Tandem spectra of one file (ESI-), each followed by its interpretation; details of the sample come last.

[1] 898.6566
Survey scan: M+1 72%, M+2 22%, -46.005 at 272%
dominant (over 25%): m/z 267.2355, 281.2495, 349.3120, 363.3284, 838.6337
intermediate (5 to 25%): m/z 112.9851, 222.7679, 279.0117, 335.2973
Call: Level 3: PC 18:1_23:2 | C49H92NO8P | [M+HCOO]-. Elutes at 12.4 min. Collision energy 25.
Annotated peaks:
  838.6337 C48H89NO8P- loss of C2H4O2
  363.3284 C24H43O2-
  349.3120 C23H41O2-
  335.2973 C22H39O2-
  281.2495 C18H33O2-

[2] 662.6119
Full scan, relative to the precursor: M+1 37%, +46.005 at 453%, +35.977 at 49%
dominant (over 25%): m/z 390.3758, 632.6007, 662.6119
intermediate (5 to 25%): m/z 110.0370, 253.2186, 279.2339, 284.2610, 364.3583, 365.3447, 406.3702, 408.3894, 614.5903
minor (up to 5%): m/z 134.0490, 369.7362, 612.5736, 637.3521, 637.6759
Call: Ion formula C42H80NO4-; adduct and structure open. Elutes at 12.4 min. Collision energy 25.
Annotated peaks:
  662.6119 precursor
  632.6007 C41H78NO3- loss of CH2O
  614.5903 C41H76NO2- loss of CH4O2
  612.5736 C41H74NO2- loss of CH6O2
  406.3702 C26H48NO2-
  390.3758 C26H48NO-
  365.3447 C24H45O2-
  284.2610 C17H34NO2-
  279.2339 C18H31O2-
  253.2186 C16H29O2-
  110.0370 C6H6O2-•

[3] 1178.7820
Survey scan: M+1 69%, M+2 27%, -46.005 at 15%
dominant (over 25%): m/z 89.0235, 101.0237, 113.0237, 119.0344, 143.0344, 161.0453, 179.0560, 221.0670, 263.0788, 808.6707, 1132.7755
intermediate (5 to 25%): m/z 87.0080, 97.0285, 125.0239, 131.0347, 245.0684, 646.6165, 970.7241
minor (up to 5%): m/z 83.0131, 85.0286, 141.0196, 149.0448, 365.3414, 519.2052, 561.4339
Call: Ion formula C61H112NO20-; adduct and structure open. Class: Sphingolipids. Elutes at 12.4 min. Collision energy 25.
Annotated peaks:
  1132.7755 C60H110NO18- loss of CH2O2
  970.7241 C54H100NO13-
  808.6707 C48H90NO8-
  263.0788 C10H15O8-
  245.0684 C10H13O7-
  221.0670 C8H13O7-
  179.0560 C6H11O6-
  161.0453 C6H9O5-
  131.0347 C5H7O4-
  125.0239 C6H5O3-
  119.0344 C4H7O4-

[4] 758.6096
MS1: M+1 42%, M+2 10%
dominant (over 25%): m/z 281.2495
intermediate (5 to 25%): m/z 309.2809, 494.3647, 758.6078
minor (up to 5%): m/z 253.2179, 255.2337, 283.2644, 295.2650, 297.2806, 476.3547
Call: Ion formula C43H85NO7P-; adduct and structure open. Elutes at 12.5 min. Collision energy 25.
Annotated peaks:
  758.6078 precursor
  309.2809 C20H37O2-
  295.2650 C19H35O2-
  281.2495 C18H33O2-

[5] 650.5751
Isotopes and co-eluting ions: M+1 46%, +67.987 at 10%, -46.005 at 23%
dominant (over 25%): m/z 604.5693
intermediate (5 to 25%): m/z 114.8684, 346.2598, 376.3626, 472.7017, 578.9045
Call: Ion formula C40H76NO5-; adduct and structure open. Elutes at 12.5 min. Collision energy 25.
Annotated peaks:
  604.5693 C39H74NO3- loss of CH2O2

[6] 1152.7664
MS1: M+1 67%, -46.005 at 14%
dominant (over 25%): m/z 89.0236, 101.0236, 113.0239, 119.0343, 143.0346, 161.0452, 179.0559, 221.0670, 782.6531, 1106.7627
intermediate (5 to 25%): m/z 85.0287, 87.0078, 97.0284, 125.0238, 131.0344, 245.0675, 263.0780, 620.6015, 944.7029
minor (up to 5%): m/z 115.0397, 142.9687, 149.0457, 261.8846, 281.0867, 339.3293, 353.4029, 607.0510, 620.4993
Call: Ion formula C59H110NO20-; adduct and structure open. Class: Sphingolipids. This ion alone may not settle the call. Elutes at 12.5 min. Collision energy 25.
Annotated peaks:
  1106.7627 C58H108NO18- loss of CH2O2
  782.6531 C46H88NO8-
  263.0780 C10H15O8-
  245.0675 C10H13O7-
  221.0670 C8H13O7-
  179.0559 C6H11O6-
  161.0452 C6H9O5-
  149.0457 C5H9O5-
  143.0346 C6H7O4-
  131.0344 C5H7O4-
  125.0238 C6H5O3-
  113.0239 C5H5O3-

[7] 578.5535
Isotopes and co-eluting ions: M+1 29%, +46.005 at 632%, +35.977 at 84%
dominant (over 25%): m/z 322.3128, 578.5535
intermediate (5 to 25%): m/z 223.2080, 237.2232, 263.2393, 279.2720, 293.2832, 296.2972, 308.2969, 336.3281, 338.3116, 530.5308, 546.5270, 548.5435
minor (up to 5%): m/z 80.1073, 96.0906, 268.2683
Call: Ion formula C37H72NO3-; adduct and structure open. Elutes at 12.5 min. Collision energy 25.
Annotated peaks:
  578.5535 precursor
  548.5435 C36H70NO2- loss of CH2O
  546.5270 C36H68NO2- loss of CH4O
  530.5308 C36H68NO- loss of CH4O2
  336.3281 C22H42NO-
  322.3128 C21H40NO-
  308.2969 C20H38NO-
  296.2972 C19H38NO-
  263.2393 C18H31O-
  237.2232 C16H29O-
  223.2080 C15H27O-

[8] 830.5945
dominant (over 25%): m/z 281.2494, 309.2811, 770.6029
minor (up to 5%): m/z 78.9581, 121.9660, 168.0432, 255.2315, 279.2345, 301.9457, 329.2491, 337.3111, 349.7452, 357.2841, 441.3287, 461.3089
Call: Ion formula C45H85NO10P-; adduct and structure open. Class: Glycerophospholipids. Elutes at 12.5 min. Collision energy 25.
Annotated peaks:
  329.2491 C22H33O2-
  309.2811 C20H37O2-
  281.2494 C18H33O2-

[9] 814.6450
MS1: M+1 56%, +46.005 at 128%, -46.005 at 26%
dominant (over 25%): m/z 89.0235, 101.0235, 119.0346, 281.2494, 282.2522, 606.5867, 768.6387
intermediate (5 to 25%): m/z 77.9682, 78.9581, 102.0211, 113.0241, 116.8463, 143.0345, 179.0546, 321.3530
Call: Ion formula C46H88NO10-; adduct and structure open. Elutes at 12.6 min. Collision energy 25.
Annotated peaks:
  768.6387 C45H86NO8- loss of CH2O2
  606.5867 C39H76NO3-
  321.3530 C23H45-
  281.2494 C18H33O2-
  143.0345 C6H7O4-
  119.0346 C4H7O4-
  113.0241 C5H5O3-

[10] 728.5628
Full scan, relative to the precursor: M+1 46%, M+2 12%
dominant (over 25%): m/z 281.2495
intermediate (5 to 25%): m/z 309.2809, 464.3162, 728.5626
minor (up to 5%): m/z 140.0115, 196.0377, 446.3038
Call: C41H79NO7P-; most likely C41H80NO7P as [M-H]-. No structure assigned. Class: Glycerophospholipids. Elutes at 12.6 min. Collision energy 25.
Annotated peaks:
  728.5626 precursor
  464.3162 C23H47NO6P-
  309.2809 C20H37O2-
  281.2495 C18H33O2-

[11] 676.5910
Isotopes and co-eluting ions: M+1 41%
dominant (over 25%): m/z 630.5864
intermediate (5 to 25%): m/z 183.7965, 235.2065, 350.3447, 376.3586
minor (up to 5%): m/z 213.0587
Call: Ion formula C42H78NO5-; adduct and structure open. Elutes at 12.6 min. Collision energy 25.
Annotated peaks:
  630.5864 C41H76NO3- loss of CH2O2
  376.3586 C25H46NO-
  350.3447 C23H44NO-
  235.2065 C16H27O-

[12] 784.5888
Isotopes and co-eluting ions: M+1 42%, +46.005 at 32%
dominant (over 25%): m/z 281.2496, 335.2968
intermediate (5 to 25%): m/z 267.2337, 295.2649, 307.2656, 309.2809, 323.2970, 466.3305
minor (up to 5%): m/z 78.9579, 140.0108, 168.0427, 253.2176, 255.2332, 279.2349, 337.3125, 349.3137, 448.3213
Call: Lipid: PE 39:2 (C44H84NO8P, [M-H]-). Sum composition; the individual chains are not resolved. Elutes at 12.6 min. Collision energy 25.
Annotated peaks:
  466.3305 C23H49NO6P-
  335.2968 C22H39O2-
  323.2970 C21H39O2-
  309.2809 C20H37O2-
  307.2656 C20H35O2-
  295.2649 C19H35O2-
  281.2496 C18H33O2-
  267.2337 C17H31O2-

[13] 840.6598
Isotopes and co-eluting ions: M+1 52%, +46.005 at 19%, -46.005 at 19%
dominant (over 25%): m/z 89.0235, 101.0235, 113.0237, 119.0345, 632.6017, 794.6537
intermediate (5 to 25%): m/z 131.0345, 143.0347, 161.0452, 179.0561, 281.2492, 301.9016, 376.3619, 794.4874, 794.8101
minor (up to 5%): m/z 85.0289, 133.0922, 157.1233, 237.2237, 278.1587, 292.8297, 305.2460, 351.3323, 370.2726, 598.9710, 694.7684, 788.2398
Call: Ion formula C48H90NO10-; adduct and structure open. Elutes at 12.6 min. Collision energy 25.
Annotated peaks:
  794.6537 C47H88NO8- loss of CH2O2
  632.6017 C41H78NO3-
  281.2492 C18H33O2-
  179.0561 C6H11O6-
  161.0452 C6H9O5-
  143.0347 C6H7O4-
  131.0345 C5H7O4-
  119.0345 C4H7O4-
  85.0289 C4H5O2-

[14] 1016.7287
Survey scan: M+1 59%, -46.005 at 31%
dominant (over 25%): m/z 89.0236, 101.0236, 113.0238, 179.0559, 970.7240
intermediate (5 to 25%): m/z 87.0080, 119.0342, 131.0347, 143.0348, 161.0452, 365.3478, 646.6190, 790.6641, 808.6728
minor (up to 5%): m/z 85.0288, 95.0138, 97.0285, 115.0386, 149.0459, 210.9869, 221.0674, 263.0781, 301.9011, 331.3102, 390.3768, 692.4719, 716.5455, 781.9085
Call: Ion formula C55H102NO15-; adduct and structure open. Class: Sphingolipids. Elutes at 12.7 min. Collision energy 25.
Annotated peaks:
  970.7240 C54H100NO13- loss of CH2O2
  179.0559 C6H11O6-
  161.0452 C6H9O5-
  149.0459 C5H9O5-
  143.0348 C6H7O4-
  131.0347 C5H7O4-
  113.0238 C5H5O3-
  87.0080 C3H3O3-

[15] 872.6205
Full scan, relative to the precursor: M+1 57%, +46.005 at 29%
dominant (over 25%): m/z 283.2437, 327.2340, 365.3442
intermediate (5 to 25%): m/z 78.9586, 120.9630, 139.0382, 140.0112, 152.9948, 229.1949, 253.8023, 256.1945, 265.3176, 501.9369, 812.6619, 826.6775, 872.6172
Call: PE 22:6_24:1, C51H88NO8P, [M-H]-; phosphatidylethanolamine by its class-specific fragments. Elutes at 12.8 min. Collision energy 25.
Annotated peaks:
  872.6172 precursor
  365.3442 C24H45O2-
  327.2340 C22H31O2-
  283.2437 C21H31-
  78.9586 O3P-

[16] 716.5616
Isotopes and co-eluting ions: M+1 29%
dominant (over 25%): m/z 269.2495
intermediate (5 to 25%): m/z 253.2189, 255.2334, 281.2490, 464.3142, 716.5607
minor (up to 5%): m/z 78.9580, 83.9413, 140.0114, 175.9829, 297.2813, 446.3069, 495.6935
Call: C40H79NO7P-; most likely C40H80NO7P as [M-H]-. No structure assigned. Elutes at 12.8 min. Collision energy 25.
Annotated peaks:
  716.5607 precursor
  281.2490 C18H33O2-
  269.2495 C17H33O2-
  255.2334 C16H31O2-
  253.2189 C16H29O2-

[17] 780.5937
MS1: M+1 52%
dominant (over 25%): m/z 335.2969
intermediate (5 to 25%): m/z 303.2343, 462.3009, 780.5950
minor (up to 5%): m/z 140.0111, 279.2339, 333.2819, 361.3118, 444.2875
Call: C45H83NO7P-; most likely C45H84NO7P as [M-H]-. No structure assigned. Elutes at 12.8 min. Collision energy 25.
Annotated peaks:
  780.5950 precursor
  462.3009 C23H45NO6P-
  335.2969 C22H39O2-
  303.2343 C20H31O2-

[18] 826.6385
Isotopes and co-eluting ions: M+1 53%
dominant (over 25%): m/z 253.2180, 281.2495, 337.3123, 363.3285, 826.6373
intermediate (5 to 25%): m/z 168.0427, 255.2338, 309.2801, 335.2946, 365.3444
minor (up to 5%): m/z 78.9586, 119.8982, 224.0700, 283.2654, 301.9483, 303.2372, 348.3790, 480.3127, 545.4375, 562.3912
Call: Ion formula C47H89NO8P-; adduct and structure open. Elutes at 12.8 min. Collision energy 25.
Annotated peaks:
  826.6373 precursor
  562.3912 C29H57NO7P-
  365.3444 C24H45O2-
  363.3285 C24H43O2-
  337.3123 C22H41O2-
  309.2801 C20H37O2-
  281.2495 C18H33O2-
  255.2338 C16H31O2-
  253.2180 C16H29O2-
  168.0427 C4H11NO4P-

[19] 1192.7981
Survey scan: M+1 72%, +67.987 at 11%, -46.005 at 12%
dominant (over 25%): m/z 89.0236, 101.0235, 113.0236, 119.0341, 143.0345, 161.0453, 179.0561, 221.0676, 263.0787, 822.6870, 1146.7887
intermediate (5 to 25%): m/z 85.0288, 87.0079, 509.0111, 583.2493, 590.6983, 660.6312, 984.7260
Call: Ion formula C62H114NO20-; adduct and structure open. Class: Sphingolipids. Elutes at 12.9 min. Collision energy 25.
Annotated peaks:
  1146.7887 C61H112NO18- loss of CH2O2
  984.7260 C51H102NO16-
  822.6870 C49H92NO8-
  263.0787 C10H15O8-
  221.0676 C8H13O7-
  179.0561 C6H11O6-
  161.0453 C6H9O5-
  143.0345 C6H7O4-
  85.0288 C4H5O2-

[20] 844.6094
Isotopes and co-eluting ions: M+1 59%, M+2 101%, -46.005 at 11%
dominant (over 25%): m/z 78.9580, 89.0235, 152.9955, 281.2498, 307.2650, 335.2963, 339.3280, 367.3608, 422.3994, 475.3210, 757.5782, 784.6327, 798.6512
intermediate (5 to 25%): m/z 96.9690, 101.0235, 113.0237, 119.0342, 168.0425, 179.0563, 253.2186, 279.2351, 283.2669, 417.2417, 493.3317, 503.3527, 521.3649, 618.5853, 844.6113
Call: Level 3: PS 18:1_22:0 | C46H88NO10P | [M-H]-. Elutes at 12.9 min. Collision energy 25.
Annotated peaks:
  844.6113 precursor
  757.5782 C43H82O8P- loss of C3H5NO2
  618.5853 C40H76NO3-
  503.3527 C27H52O6P-
  493.3317 C25H50O7P-
  475.3210 C25H48O6P-
  417.2417 C21H38O6P-
  339.3280 C22H43O2-
  335.2963 C22H39O2-
  307.2650 C20H35O2-
  281.2498 C18H33O2-
  253.2186 C16H29O2-
  179.0563 C6H11O6-
  152.9955 C3H6O5P-
  96.9690 H2O4P-

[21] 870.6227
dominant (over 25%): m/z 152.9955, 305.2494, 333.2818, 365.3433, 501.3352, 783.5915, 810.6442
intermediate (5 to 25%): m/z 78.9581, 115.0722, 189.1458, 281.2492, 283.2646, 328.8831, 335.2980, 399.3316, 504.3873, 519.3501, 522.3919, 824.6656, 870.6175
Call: C48H89NO10P-; most likely C48H90NO10P as [M-H]-. No structure assigned. Elutes at 12.9 min. Collision energy 25.
Annotated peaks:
  870.6175 precursor
  783.5915 C45H84O8P- loss of C3H5NO2
  501.3352 C27H50O6P-
  365.3433 C24H45O2-
  333.2818 C22H37O2-
  305.2494 C20H33O2-
  283.2646 C18H35O2-
  281.2492 C18H33O2-
  152.9955 C3H6O5P-

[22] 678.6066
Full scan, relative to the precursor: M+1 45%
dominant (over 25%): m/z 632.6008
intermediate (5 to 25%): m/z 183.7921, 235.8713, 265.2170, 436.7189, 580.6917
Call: Ion formula C42H80NO5-; adduct and structure open. Elutes at 13.0 min. Collision energy 25.
Annotated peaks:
  632.6008 C41H78NO3- loss of CH2O2

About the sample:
Organism: Homo sapiens
Mass spectrometer: ABI Sciex 6600 TripleTOF
Preparation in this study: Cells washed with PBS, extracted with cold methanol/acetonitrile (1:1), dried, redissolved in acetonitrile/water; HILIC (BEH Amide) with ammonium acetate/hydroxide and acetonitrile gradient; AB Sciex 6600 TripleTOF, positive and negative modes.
Sample metadata: material: Cultured cells; strain: PLC/PRF/5 (PLC) hepatocellular carcinoma cell line; genotype: wild type; chromatography: HILIC; ACQUITY UPLC BEH Amide (100 x 2.1mm,1.7um)
Dataset: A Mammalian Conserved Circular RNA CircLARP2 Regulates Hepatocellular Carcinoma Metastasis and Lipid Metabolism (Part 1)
